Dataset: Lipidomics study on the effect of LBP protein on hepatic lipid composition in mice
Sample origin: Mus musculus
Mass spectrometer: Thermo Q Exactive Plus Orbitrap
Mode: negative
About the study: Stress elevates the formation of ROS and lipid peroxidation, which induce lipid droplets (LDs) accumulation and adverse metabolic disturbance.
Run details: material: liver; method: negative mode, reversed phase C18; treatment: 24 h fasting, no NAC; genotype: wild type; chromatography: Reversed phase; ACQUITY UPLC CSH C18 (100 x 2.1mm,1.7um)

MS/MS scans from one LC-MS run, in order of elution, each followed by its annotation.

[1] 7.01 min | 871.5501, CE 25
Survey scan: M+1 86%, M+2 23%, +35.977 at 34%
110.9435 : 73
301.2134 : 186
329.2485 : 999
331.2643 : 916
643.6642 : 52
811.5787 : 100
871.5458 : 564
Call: Tentative composition C50H80O10P-.
Peak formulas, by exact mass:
- 871.5458: precursor
- 331.2643: C22H35O2-
- 329.2485: C22H33O2-

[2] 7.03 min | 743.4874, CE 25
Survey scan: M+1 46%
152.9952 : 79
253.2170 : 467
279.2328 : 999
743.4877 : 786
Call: Fragments are those of a phosphatidylglycerol (or its isomer BMP). Mass fits PG 16:1_18:2, C40H73O10P, as [M-H]-.
Peak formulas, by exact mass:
- 743.4877: precursor
- 279.2328: C18H31O2-
- 253.2170: C16H29O2-
- 152.9952: C3H6O5P-

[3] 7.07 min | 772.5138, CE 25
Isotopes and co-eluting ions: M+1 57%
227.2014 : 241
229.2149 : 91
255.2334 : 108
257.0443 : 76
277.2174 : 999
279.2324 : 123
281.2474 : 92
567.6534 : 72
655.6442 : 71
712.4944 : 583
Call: [M+HCOO]- of PC 14:0_18:3, C40H74NO8P (rule-based lipid annotation).
Peak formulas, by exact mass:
- 281.2474: C18H33O2-
- 279.2324: C18H31O2-
- 277.2174: C18H29O2-
- 255.2334: C16H31O2-
- 227.2014: C14H27O2-

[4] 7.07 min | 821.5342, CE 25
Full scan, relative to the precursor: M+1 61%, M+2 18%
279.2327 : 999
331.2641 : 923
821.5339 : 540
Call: Lipid: PG 18:2_22:4 (C46H79O10P, [M-H]-).
Peak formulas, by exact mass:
- 821.5339: precursor
- 331.2641: C22H35O2-
- 279.2327: C18H31O2-

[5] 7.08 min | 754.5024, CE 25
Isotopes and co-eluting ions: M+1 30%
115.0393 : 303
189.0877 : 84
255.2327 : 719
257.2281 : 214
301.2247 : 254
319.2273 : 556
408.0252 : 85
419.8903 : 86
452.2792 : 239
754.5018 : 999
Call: Likely formula C41H74NO9P ([M-H]-, ion C41H73NO9P-). Estimated probability 0.95.
Peak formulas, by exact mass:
- 754.5018: precursor
- 452.2792: C21H43NO7P-
- 319.2273: C20H31O3-
- 257.2281: C19H29-
- 255.2327: C16H31O2-
- 115.0393: C5H7O3-

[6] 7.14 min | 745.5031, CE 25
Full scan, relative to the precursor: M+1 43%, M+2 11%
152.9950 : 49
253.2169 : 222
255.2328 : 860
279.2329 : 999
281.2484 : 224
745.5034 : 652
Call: PG 16:0_18:2, C40H75O10P, [M-H]-; phosphatidylglycerol (or its isomer BMP) by its class-specific fragments. Double-bond positions are not determined.
Peak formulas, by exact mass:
- 745.5034: precursor
- 281.2484: C18H33O2-
- 279.2329: C18H31O2-
- 255.2328: C16H31O2-
- 253.2169: C16H29O2-
- 152.9950: C3H6O5P-

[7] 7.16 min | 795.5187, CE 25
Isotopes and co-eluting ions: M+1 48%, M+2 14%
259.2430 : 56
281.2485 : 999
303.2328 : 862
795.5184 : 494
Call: phosphatidylglycerol (or its isomer BMP); PG 18:1_20:4; C44H77O10P; [M-H]-.
Peak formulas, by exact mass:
- 795.5184: precursor
- 303.2328: C20H31O2-
- 281.2485: C18H33O2-
- 259.2430: C19H31-

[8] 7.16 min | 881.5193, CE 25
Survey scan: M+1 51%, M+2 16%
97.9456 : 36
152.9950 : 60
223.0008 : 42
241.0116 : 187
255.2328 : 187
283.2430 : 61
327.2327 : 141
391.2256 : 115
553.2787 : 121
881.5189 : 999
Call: phosphatidylinositol; PI 16:0_22:6; C47H79O13P; [M-H]-.
Peak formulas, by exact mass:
- 881.5189: precursor
- 553.2787: C25H46O11P-
- 391.2256: C19H36O6P-
- 327.2327: C22H31O2-
- 283.2430: C21H31-
- 255.2328: C16H31O2-
- 241.0116: C6H10O8P-
- 223.0008: C6H8O7P-
- 152.9950: C3H6O5P-

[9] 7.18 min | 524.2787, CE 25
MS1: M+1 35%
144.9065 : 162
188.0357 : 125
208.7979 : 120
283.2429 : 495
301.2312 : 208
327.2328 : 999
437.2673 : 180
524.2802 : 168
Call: Likely formula C27H44NO7P ([M-H]-, ion C27H43NO7P-). Estimated probability 0.93.
Peak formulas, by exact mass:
- 524.2802: precursor
- 327.2328: C22H31O2-
- 283.2429: C21H31-
- 188.0357: C10H6NO3-

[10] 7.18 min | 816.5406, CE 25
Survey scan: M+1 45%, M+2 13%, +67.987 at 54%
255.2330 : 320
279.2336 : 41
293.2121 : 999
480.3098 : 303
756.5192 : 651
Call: Likely formula C42H78NO9P ([M+HCOO]-, ion C43H79NO11P-). Estimated probability 0.98.
Peak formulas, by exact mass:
- 756.5192: C41H75NO9P- (C2H4O2 lost)
- 480.3098: C23H47NO7P-
- 293.2121: C18H29O3-
- 279.2336: C18H31O2-
- 255.2330: C16H31O2-

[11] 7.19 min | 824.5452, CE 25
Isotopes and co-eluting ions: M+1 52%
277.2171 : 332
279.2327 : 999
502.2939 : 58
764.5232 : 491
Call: PC 18:2_18:3, C44H78NO8P, [M+HCOO]-; phosphatidylcholine by its class-specific fragments.
Peak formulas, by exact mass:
- 764.5232: C43H75NO8P- (C2H4O2 lost)
- 502.2939: C25H45NO7P-
- 279.2327: C18H31O2-
- 277.2171: C18H29O2-

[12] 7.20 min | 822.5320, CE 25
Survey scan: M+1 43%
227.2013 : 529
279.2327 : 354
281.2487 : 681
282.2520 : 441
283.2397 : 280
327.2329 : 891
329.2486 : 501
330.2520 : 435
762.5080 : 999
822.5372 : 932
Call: [M+HCOO]- of PC 14:0_22:6, C44H76NO8P (rule-based lipid annotation).
Peak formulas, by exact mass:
- 822.5372: precursor
- 762.5080: C43H73NO8P- (C2H4O2 lost)
- 329.2486: C22H33O2-
- 327.2329: C22H31O2-
- 281.2487: C18H33O2-
- 279.2327: C18H31O2-
- 227.2013: C14H27O2-

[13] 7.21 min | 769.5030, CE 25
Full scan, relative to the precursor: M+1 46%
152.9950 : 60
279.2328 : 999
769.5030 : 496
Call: Level 3: PG 18:2_18:2 | C42H75O10P | [M-H]-.
Peak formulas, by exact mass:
- 769.5030: precursor
- 279.2328: C18H31O2-
- 152.9950: C3H6O5P-

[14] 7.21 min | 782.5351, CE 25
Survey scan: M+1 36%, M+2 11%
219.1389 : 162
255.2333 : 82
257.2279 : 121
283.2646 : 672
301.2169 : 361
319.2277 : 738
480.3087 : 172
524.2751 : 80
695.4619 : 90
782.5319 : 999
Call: The ion is C43H77NO9P-. Estimated probability 1.00.
Peak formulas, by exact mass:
- 782.5319: precursor
- 480.3087: C23H47NO7P-
- 319.2277: C20H31O3-
- 301.2169: C20H29O2-
- 283.2646: C18H35O2-
- 257.2279: C19H29-
- 255.2333: C16H31O2-
- 219.1389: C14H19O2-

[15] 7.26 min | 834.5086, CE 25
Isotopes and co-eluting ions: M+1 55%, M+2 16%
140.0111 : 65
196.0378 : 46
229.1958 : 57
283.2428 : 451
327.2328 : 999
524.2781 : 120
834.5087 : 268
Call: phosphatidylethanolamine; PE 22:6_22:6; C49H74NO8P; [M-H]-.
Peak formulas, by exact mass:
- 834.5087: precursor
- 524.2781: C27H43NO7P-
- 327.2328: C22H31O2-
- 283.2428: C21H31-
- 229.1958: C17H25-
- 196.0378: C5H11NO5P-
- 140.0111: C2H7NO4P-

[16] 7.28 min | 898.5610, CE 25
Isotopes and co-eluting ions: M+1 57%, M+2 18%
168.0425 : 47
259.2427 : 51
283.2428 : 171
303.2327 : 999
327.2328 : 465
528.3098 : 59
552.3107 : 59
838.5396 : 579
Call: Head-group and chain ions give phosphatidylcholine: PC 20:4_22:6, C50H80NO8P, [M+HCOO]-. Double-bond positions are not determined.
Peak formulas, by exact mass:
- 838.5396: C49H77NO8P- (C2H4O2 lost)
- 552.3107: C29H47NO7P-
- 528.3098: C27H47NO7P-
- 327.2328: C22H31O2-
- 303.2327: C20H31O2-
- 283.2428: C21H31-
- 259.2427: C19H31-
- 168.0425: C4H11NO4P-

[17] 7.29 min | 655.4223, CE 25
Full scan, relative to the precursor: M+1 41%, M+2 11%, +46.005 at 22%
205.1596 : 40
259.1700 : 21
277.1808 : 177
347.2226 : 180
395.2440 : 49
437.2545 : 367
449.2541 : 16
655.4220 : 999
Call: The ion is C39H59O8-. Estimated probability 1.00.
Peak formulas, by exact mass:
- 655.4220: precursor
- 449.2541: C25H37O7-
- 437.2545: C24H37O7-
- 395.2440: C22H35O6-
- 347.2226: C21H31O4-
- 277.1808: C17H25O3-
- 259.1700: C17H23O2-
- 205.1596: C14H21O-

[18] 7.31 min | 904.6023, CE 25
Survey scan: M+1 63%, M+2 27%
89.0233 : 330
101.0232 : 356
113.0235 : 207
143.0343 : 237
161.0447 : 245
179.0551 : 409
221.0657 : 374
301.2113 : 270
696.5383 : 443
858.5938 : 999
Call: The ion is C47H86NO15-. Estimated probability 0.93.
Peak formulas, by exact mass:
- 858.5938: C46H84NO13- (CH2O2 lost)
- 221.0657: C8H13O7-
- 179.0551: C6H11O6-
- 161.0447: C6H9O5-
- 143.0343: C6H7O4-
- 113.0235: C5H5O3-

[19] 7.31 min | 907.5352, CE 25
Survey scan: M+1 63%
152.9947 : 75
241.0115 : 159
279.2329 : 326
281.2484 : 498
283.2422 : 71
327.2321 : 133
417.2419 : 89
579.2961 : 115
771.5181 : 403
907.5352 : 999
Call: Lipid: PI 18:1_22:6 (C49H81O13P, [M-H]-).
Peak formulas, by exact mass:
- 907.5352: precursor
- 771.5181: C42H76O10P-
- 327.2321: C22H31O2-
- 283.2422: C21H31-
- 281.2484: C18H33O2-
- 279.2329: C18H31O2-
- 241.0115: C6H10O8P-
- 152.9947: C3H6O5P-

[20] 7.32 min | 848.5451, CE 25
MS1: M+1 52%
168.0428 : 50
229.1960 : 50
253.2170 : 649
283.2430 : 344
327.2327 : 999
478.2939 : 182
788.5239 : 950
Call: Level 3: PC 16:1_22:6 | C46H78NO8P | [M+HCOO]-.
Peak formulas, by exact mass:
- 788.5239: C45H75NO8P- (C2H4O2 lost)
- 478.2939: C23H45NO7P-
- 327.2327: C22H31O2-
- 283.2430: C21H31-
- 253.2170: C16H29O2-
- 229.1960: C17H25-
- 168.0428: C4H11NO4P-

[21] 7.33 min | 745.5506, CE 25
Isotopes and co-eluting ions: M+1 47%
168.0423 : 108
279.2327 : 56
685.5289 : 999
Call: Fragments are those of a sphingomyelin. Mass fits SM 34:2;O2, C39H77N2O6P, as [M+HCOO]-. Sum composition; the individual chains are not resolved.
Peak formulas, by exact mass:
- 685.5289: C38H74N2O6P- (C2H4O2 lost)
- 279.2327: C18H31O2-
- 168.0423: C4H11NO4P-

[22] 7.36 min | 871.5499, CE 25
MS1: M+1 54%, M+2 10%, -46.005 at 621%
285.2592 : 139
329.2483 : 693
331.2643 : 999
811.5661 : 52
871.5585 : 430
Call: The ion is C50H80O10P-. Estimated probability 0.99.
Peak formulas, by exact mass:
- 871.5585: precursor
- 331.2643: C22H35O2-
- 329.2483: C22H33O2-
- 285.2592: C21H33-

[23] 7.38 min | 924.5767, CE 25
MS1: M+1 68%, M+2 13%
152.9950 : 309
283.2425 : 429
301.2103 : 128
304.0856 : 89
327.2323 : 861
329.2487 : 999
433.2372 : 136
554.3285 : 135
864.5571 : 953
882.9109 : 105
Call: Lipid: PC 22:5_22:6 (C52H82NO8P, [M+HCOO]-).
Peak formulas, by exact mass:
- 554.3285: C36H44NO4-
- 433.2372: C28H33O4-
- 329.2487: C22H33O2-
- 327.2323: C22H31O2-
- 283.2425: C21H31-
- 152.9950: C3H6O5P-

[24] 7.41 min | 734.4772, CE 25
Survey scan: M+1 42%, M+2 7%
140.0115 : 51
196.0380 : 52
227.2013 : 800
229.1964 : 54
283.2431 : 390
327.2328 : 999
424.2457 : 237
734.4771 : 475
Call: Lipid: PE 14:0_22:6 (C41H70NO8P, [M-H]-). Double-bond positions are not determined.
Peak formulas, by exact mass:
- 734.4771: precursor
- 424.2457: C19H39NO7P-
- 327.2328: C22H31O2-
- 283.2431: C21H31-
- 229.1964: C17H25-
- 227.2013: C14H27O2-
- 196.0380: C5H11NO5P-
- 140.0115: C2H7NO4P-

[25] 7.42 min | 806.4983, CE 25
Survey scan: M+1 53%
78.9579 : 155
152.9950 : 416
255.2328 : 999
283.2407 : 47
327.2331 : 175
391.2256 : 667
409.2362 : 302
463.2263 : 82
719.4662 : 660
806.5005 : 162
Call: Fragments are those of a phosphatidylserine. Mass fits PS 16:0_22:6, C44H74NO10P, as [M-H]-. Chain lengths come from the fragments; sn-positions and double-bond positions are open.
Peak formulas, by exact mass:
- 806.5005: precursor
- 719.4662: C41H68O8P- (C3H5NO2 lost)
- 463.2263: C25H36O6P-
- 409.2362: C19H38O7P-
- 391.2256: C19H36O6P-
- 327.2331: C22H31O2-
- 255.2328: C16H31O2-
- 152.9950: C3H6O5P-

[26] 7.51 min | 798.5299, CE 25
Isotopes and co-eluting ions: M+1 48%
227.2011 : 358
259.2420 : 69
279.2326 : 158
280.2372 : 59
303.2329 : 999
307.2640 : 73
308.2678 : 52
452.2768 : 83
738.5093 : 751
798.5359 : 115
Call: [M+HCOO]- of PC 14:0_20:4, C42H76NO8P (rule-based lipid annotation).
Peak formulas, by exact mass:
- 798.5359: precursor
- 738.5093: C41H73NO8P- (C2H4O2 lost)
- 452.2768: C21H43NO7P-
- 307.2640: C20H35O2-
- 303.2329: C20H31O2-
- 279.2326: C18H31O2-
- 259.2420: C19H31-
- 227.2011: C14H27O2-

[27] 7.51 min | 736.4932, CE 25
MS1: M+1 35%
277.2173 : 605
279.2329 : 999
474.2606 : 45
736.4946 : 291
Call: phosphatidylethanolamine; PE 18:2_18:3; C41H72NO8P; [M-H]-.
Peak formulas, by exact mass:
- 736.4946: precursor
- 279.2329: C18H31O2-
- 277.2173: C18H29O2-

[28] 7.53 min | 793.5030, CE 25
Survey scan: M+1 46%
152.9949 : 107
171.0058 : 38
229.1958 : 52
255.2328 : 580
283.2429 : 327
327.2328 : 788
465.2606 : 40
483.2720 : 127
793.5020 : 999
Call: phosphatidylglycerol (or its isomer BMP); PG 16:0_22:6; C44H75O10P; [M-H]-.
Peak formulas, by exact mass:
- 793.5020: precursor
- 483.2720: C22H44O9P-
- 465.2606: C22H42O8P-
- 327.2328: C22H31O2-
- 283.2429: C21H31-
- 255.2328: C16H31O2-
- 229.1958: C17H25-
- 171.0058: C3H8O6P-
- 152.9949: C3H6O5P-

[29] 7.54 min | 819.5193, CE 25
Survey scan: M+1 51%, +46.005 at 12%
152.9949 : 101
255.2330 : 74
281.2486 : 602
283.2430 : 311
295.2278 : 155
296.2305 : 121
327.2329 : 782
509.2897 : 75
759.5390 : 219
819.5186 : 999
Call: phosphatidylglycerol (or its isomer BMP); PG 18:1_22:6; C46H77O10P; [M-H]-. Double-bond positions are not determined.
Peak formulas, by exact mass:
- 819.5186: precursor
- 509.2897: C31H41O6-
- 327.2329: C22H31O2-
- 295.2278: C18H31O3-
- 283.2430: C21H31-
- 281.2486: C18H33O2-
- 255.2330: C16H31O2-
- 152.9949: C3H6O5P-

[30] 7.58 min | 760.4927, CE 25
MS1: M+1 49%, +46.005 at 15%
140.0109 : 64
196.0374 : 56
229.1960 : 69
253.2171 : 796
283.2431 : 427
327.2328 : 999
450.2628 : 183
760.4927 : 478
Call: Head-group and chain ions give phosphatidylethanolamine: PE 16:1_22:6, C43H72NO8P, [M-H]-.
Peak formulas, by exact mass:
- 760.4927: precursor
- 450.2628: C21H41NO7P-
- 327.2328: C22H31O2-
- 283.2431: C21H31-
- 253.2171: C16H29O2-
- 229.1960: C17H25-
- 196.0374: C5H11NO5P-
- 140.0109: C2H7NO4P-

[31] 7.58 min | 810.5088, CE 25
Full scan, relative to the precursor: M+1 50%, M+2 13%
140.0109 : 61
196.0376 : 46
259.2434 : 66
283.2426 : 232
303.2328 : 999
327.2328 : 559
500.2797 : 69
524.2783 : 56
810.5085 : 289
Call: [M-H]- of PE 20:4_22:6, C47H74NO8P (rule-based lipid annotation).
Peak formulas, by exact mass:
- 810.5085: precursor
- 524.2783: C27H43NO7P-
- 500.2797: C32H38NO4-
- 327.2328: C22H31O2-
- 303.2328: C20H31O2-
- 283.2426: C21H31-
- 259.2434: C19H31-
- 196.0376: C5H11NO5P-
- 140.0109: C2H7NO4P-

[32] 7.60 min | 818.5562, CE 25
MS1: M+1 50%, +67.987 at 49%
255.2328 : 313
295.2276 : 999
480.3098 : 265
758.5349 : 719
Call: Lipid PC 34:2;O (C42H80NO9P, [M+HCOO]-); chains and positions are not fixed. Estimated probability 1.00.
Peak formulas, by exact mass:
- 758.5349: C41H77NO9P- (C2H4O2 lost)
- 480.3098: C23H47NO7P-
- 295.2276: C18H31O3-
- 255.2328: C16H31O2-

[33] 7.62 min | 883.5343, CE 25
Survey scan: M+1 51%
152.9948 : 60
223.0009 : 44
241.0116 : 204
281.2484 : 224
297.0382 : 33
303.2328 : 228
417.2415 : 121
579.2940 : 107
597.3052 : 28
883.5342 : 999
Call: Level 3: PI 18:1_20:4 | C47H81O13P | [M-H]-. Double-bond positions are not determined.
Peak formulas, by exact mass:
- 883.5342: precursor
- 597.3052: C27H50O12P-
- 579.2940: C27H48O11P-
- 417.2415: C21H38O6P-
- 303.2328: C20H31O2-
- 297.0382: C9H14O9P-
- 281.2484: C18H33O2-
- 241.0116: C6H10O8P-
- 223.0009: C6H8O7P-
- 152.9948: C3H6O5P-

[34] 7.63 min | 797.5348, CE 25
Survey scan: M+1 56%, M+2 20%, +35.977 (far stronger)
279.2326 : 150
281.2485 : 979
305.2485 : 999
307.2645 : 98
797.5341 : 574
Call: phosphatidylglycerol (or its isomer BMP); PG 18:1_20:3; C44H79O10P; [M-H]-.
Peak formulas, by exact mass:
- 797.5341: precursor
- 307.2645: C20H35O2-
- 305.2485: C20H33O2-
- 281.2485: C18H33O2-
- 279.2326: C18H31O2-

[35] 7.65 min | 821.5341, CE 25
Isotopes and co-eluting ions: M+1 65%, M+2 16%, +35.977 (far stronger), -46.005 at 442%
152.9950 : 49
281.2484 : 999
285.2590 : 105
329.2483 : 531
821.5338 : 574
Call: Level 3: PG 18:1_22:5 | C46H79O10P | [M-H]-.
Peak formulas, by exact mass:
- 821.5338: precursor
- 329.2483: C22H33O2-
- 285.2590: C21H33-
- 281.2484: C18H33O2-
- 152.9950: C3H6O5P-

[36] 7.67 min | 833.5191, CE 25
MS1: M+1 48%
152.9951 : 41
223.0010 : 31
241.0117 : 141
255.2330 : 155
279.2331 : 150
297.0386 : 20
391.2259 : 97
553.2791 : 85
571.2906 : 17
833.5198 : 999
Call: Lipid: PI 16:0_18:2 (C43H79O13P, [M-H]-).
Peak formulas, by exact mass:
- 833.5198: precursor
- 553.2791: C25H46O11P-
- 391.2259: C19H36O6P-
- 297.0386: C9H14O9P-
- 279.2331: C18H31O2-
- 255.2330: C16H31O2-
- 241.0117: C6H10O8P-
- 223.0010: C6H8O7P-
- 152.9951: C3H6O5P-

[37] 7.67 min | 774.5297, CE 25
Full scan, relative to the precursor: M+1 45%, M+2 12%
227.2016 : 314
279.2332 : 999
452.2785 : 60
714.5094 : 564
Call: Level 3: PC 14:0_18:2 | C40H76NO8P | [M+HCOO]-.
Peak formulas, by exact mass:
- 714.5094: C39H73NO8P- (C2H4O2 lost)
- 452.2785: C21H43NO7P-
- 279.2332: C18H31O2-
- 227.2016: C14H27O2-

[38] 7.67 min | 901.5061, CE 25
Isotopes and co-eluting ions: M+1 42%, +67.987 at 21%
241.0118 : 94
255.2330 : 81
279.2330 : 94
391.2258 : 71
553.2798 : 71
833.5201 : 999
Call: Lipid PI 34:2 (C43H79O13P, [M-H+HCOONa]-); chains and positions are not fixed. Another ion of the same compound would help confirm this. Estimated probability 0.93.
Peak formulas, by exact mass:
- 833.5201: C43H78O13P- (CHNaO2 lost)
- 279.2330: C18H31O2-
- 255.2330: C16H31O2-
